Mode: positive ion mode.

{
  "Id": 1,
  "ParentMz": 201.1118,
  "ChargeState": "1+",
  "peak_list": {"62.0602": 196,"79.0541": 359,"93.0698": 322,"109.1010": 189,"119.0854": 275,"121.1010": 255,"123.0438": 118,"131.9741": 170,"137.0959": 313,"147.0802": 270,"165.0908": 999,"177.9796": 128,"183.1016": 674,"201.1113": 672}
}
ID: Composition C10H17O4+; not identified further. Estimated probability 1.00. Observed at 103 s.
Fragment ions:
- 79.0541 C6H7+
- 93.0698 C7H9+
- 109.1010 C8H13+
- 119.0854 C9H11+
- 121.1010 C9H13+
- 123.0438 C7H7O2+
- 137.0959 C9H13O+
- 147.0802 C10H11O+
- 165.0908 C10H13O2+
- 183.1016 C10H15O3+
- 201.1113 precursor

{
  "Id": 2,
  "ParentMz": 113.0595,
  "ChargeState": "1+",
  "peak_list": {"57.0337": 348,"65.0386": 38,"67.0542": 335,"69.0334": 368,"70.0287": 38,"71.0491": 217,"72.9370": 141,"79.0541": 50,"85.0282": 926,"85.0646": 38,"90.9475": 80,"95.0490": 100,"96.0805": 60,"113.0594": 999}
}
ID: Composition C6H9O2+; not identified further. Estimated probability 1.00. Observed at 100 s.
Fragment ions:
- 57.0337 C3H5O+
- 65.0386 C5H5+
- 67.0542 C5H7+
- 69.0334 C4H5O+
- 71.0491 C4H7O+
- 85.0282 C4H5O2+
- 85.0646 C5H9O+
- 95.0490 C6H7O+
- 113.0594 precursor

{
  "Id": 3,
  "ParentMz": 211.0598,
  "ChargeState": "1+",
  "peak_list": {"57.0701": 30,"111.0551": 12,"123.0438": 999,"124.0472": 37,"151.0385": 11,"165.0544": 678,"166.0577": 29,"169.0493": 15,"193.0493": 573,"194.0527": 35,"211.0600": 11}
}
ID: C10H11O5+; most likely C10H10O5 as [M+H]+. No structure assigned. Estimated probability 0.99. Observed at 110 s.
Fragment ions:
- 123.0438 C7H7O2+
- 165.0544 C9H9O3+
- 193.0493 C10H9O4+
- 211.0600 precursor

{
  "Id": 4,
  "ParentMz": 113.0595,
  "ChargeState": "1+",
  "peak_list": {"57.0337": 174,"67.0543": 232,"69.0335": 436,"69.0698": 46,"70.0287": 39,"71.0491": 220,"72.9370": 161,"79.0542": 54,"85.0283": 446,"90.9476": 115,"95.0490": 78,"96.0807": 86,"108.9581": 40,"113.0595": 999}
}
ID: Composition C6H9O2+; not identified further. Estimated probability 1.00. Observed at 111 s.
Fragment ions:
- 57.0337 C3H5O+
- 67.0543 C5H7+
- 69.0335 C4H5O+
- 69.0698 C5H9+
- 71.0491 C4H7O+
- 85.0283 C4H5O2+
- 95.0490 C6H7O+
- 113.0595 precursor

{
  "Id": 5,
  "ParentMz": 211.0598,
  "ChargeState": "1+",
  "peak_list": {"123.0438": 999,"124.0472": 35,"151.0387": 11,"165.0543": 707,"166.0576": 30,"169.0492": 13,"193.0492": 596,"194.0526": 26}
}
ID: C10H11O5+; most likely C10H10O5 as [M+H]+. No structure assigned. Estimated probability 0.98. Observed at 99 s.
Fragment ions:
- 123.0438 C7H7O2+
- 165.0543 C9H9O3+
- 193.0492 C10H9O4+

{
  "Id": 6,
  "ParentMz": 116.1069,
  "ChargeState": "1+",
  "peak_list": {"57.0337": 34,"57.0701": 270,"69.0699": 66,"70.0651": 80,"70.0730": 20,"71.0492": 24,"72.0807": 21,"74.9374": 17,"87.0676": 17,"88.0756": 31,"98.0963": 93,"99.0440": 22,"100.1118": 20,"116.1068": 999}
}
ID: Composition C6H14NO+; not identified further. Estimated probability 1.00. Observed at 107 s.
Fragment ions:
- 57.0337 C3H5O+
- 57.0701 C4H9+
- 69.0699 C5H9+
- 70.0651 C4H8N+
- 71.0492 C4H7O+
- 72.0807 C4H10N+
- 88.0756 C4H10NO+
- 98.0963 C6H12N+
- 116.1068 precursor

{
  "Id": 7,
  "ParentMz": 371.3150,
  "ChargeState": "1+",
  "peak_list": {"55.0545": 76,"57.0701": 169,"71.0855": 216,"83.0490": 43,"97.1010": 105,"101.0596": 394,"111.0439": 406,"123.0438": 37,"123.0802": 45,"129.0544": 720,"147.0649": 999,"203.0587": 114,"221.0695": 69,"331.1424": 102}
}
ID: [M+H]+ of C22H42O4. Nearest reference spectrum Di(2-ethylhexyl) adipate, CCCCC(CC)COC(=O)CCCCC(=O)OCC(CC)CCCC; the fit is partial, so an isomer is as likely. Compound class: Lipids and lipid-like molecules / Fatty Acyls. Observed at 106 s.
Fragment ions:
- 55.0545 C4H7+
- 57.0701 C4H9+
- 71.0855 C5H11+
- 101.0596 C5H9O2+
- 111.0439 C6H7O2+
- 129.0544 C6H9O3+
- 147.0649 C6H11O4+

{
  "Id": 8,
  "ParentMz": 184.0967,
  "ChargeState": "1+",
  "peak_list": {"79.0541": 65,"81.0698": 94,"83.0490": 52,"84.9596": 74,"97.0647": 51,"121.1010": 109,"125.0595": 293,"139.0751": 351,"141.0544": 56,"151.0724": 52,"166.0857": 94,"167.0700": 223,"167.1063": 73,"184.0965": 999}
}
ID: Composition C9H14NO3+; not identified further. Estimated probability 1.00. Observed at 93 s.
Fragment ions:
- 79.0541 C6H7+
- 81.0698 C6H9+
- 83.0490 C5H7O+
- 97.0647 C6H9O+
- 125.0595 C7H9O2+
- 139.0751 C8H11O2+
- 141.0544 C7H9O3+
- 166.0857 C9H12NO2+
- 167.0700 C9H11O3+
- 184.0965 precursor

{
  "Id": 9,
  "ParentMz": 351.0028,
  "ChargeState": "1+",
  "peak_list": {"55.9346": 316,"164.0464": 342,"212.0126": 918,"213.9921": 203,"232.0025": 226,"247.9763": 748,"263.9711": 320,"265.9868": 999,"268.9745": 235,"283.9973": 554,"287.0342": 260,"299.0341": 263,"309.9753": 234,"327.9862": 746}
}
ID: Unassigned. Observed at 93 s.

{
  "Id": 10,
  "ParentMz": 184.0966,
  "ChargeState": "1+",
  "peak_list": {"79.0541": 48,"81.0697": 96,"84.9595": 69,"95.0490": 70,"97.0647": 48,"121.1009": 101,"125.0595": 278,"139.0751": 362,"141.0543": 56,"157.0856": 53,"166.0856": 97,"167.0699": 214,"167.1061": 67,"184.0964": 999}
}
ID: C9H14NO3+; most likely C9H13NO3 as [M+H]+. No structure assigned. Estimated probability 0.92. Observed at 104 s.
Fragment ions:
- 79.0541 C6H7+
- 81.0697 C6H9+
- 95.0490 C6H7O+
- 97.0647 C6H9O+
- 125.0595 C7H9O2+
- 139.0751 C8H11O2+
- 141.0543 C7H9O3+
- 157.0856 C8H13O3+
- 166.0856 C9H12NO2+
- 167.0699 C9H11O3+
- 184.0964 precursor
Candidates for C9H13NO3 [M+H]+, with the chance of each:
- 3-Aipta, CC(=O)C1=C(O)C(C(C)C)NC1=O, p=20%
- none of these, p=80%

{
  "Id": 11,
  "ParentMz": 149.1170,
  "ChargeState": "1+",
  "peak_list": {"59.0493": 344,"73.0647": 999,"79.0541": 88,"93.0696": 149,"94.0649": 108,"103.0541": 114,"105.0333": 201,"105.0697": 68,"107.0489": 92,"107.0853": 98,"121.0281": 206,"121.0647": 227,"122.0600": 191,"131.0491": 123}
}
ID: C7H17O3+; most likely C7H16O3 as [M+H]+. No structure assigned. Class: Organooxygen compounds. Estimated probability 0.93. Observed at 101 s.
Fragment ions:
- 59.0493 C3H7O+
- 73.0647 C4H9O+
- 79.0541 C6H7+

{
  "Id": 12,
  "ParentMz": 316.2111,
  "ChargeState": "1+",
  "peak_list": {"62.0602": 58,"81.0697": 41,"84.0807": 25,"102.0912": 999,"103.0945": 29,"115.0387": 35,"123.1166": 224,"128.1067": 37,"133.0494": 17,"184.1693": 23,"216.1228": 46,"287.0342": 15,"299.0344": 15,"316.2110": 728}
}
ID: C16H30NO5+; most likely C16H29NO5 as [M+H]+. No structure assigned. Class: Fatty Acyls. Estimated probability 0.91. Observed at 105 s.
Fragment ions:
- 62.0602 C2H8NO+
- 81.0697 C6H9+
- 102.0912 C5H12NO+
- 123.1166 C9H15+
- 216.1228 C10H18NO4+
- 316.2110 precursor
Candidates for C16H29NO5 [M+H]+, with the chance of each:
- COC(=O)CCC(=O)OCCN1C(C)(C)CC(O)CC1(C)C, p=11%
- CC1(C)CC(OC(=O)CCCC(=O)O)CC(C)(C)N1CCO (in silico), p=3%
- COC(=O)CCC(=O)OC1CC(C)(C)N(CCO)C(C)(C)C1 (in silico), p=3%
- none of these, p=83%

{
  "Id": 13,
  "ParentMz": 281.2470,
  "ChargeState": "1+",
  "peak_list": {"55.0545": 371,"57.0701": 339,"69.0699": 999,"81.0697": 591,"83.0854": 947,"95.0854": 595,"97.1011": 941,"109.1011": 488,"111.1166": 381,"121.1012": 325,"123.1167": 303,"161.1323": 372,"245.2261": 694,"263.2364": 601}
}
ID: Composition C18H33O2+; not identified further. Class: Fatty Acyls. Estimated probability 1.00. Observed at 101 s.
Fragment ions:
- 55.0545 C4H7+
- 57.0701 C4H9+
- 69.0699 C5H9+
- 81.0697 C6H9+
- 83.0854 C6H11+
- 95.0854 C7H11+
- 97.1011 C7H13+
- 109.1011 C8H13+
- 111.1166 C8H15+
- 121.1012 C9H13+
- 123.1167 C9H15+
- 245.2261 C18H29+
- 263.2364 C18H31O+

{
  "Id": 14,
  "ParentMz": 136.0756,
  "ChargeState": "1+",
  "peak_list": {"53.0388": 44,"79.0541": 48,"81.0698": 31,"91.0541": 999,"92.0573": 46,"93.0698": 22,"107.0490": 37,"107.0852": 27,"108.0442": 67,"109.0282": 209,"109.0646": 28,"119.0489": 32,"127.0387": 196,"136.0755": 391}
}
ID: Composition C8H10NO+; not identified further. Estimated probability 1.00. Observed at 97 s.
Fragment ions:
- 53.0388 C4H5+
- 79.0541 C6H7+
- 91.0541 C7H7+
- 108.0442 C6H6NO+
- 136.0755 precursor

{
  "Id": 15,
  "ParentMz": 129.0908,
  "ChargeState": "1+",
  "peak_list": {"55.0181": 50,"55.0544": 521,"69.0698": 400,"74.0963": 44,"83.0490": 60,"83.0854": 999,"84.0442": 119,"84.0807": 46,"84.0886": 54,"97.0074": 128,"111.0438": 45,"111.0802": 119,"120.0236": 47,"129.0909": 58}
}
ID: C7H13O2+; most likely C7H12O2 as [M+H]+. No structure assigned. Class: Lactones. Estimated probability 0.91. Observed at 104 s.
Fragment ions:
- 55.0181 C3H3O+
- 55.0544 C4H7+
- 69.0698 C5H9+
- 83.0490 C5H7O+
- 83.0854 C6H11+
- 111.0802 C7H11O+
- 129.0909 precursor
Candidates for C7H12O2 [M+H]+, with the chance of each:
- CCC1CCCC(=O)O1, p=4%
- 4-butan-2-yloxetan-2-one, CCC(C)C1CC(=O)O1, p=4%
- CC1CCC(=O)OC1C, p=4%
- none of these, p=88%

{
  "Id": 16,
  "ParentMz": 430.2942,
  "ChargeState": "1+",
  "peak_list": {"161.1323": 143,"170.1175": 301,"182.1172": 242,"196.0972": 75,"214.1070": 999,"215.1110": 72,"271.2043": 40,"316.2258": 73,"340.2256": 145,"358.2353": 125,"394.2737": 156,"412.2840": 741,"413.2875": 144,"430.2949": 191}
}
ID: Level 2: C26H39NO4 | [M+H]+ | CCC(C)c1c(O)c(C(=O)C2C3C(C)CC(C)CC3C=CC2C2(C)OC2C)c(O)n1C. Observed at 110 s.
Fragment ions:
- 161.1323 C12H17+
- 170.1175 C9H16NO2+ from *c1c(O)c(C(C)CC)n(C)c1O
- 182.1172 C10H16NO2+
- 196.0972 C10H14NO3+ from *C(=O)c1c(O)c(C(C)CC)n(C)c1O
- 214.1070 C10H16NO4+
- 316.2258 C20H30NO2+
- 340.2256 C22H30NO2+
- 394.2737 C26H36NO2+
- 412.2840 C26H38NO3+
- 430.2949 precursor

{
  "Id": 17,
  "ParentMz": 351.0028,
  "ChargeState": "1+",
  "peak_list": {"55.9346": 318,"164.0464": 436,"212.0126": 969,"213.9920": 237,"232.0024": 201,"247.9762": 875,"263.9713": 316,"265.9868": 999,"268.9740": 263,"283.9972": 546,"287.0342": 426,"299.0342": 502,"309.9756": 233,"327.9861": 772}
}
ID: Unknown. Observed at 104 s.

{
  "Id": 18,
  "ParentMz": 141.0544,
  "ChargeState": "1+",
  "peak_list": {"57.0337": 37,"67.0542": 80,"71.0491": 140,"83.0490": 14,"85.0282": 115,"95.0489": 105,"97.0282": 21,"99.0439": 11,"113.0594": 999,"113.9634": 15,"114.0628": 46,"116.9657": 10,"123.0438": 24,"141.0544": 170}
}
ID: Composition C7H9O3+; not identified further. Estimated probability 1.00. Observed at 102 s.
Fragment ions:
- 67.0542 C5H7+
- 71.0491 C4H7O+
- 85.0282 C4H5O2+
- 95.0489 C6H7O+
- 113.0594 C6H9O2+
- 141.0544 precursor

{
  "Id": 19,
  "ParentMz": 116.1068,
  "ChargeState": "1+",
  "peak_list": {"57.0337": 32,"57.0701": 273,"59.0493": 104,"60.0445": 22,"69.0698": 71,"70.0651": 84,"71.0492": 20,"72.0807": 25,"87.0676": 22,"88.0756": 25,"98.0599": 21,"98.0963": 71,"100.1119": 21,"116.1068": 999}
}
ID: Composition C6H14NO+; not identified further. Estimated probability 1.00. Observed at 96 s.
Fragment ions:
- 57.0337 C3H5O+
- 57.0701 C4H9+
- 59.0493 C3H7O+
- 60.0445 C2H6NO+
- 69.0698 C5H9+
- 70.0651 C4H8N+
- 71.0492 C4H7O+
- 72.0807 C4H10N+
- 88.0756 C4H10NO+
- 98.0963 C6H12N+
- 116.1068 precursor

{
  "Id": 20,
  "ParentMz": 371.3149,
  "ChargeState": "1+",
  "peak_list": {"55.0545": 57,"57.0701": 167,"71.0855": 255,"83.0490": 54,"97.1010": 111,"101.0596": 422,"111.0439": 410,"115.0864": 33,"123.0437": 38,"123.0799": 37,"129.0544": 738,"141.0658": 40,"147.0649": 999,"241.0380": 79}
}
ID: Tentative: Di(2-ethylhexyl) adipate (C22H42O4, [M+H]+), CCCCC(CC)COC(=O)CCCCC(=O)OCC(CC)CCCC, or a close isomer. (Fatty Acyls). Observed at 96 s.
Fragment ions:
- 55.0545 C4H7+
- 57.0701 C4H9+
- 71.0855 C5H11+
- 101.0596 C5H9O2+
- 111.0439 C6H7O2+
- 129.0544 C6H9O3+
- 147.0649 C6H11O4+

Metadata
Study organism: Alternaria
Instrument: Q Exactive
Preparation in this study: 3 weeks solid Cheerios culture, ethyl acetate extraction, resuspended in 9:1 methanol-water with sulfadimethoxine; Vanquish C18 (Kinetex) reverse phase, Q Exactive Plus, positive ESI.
Extract: ethyl acetate
Method: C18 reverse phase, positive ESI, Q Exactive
Material: fungal culture extract
Time: 3 weeks
Data set: Chemical and Genetic Fungal Diversity
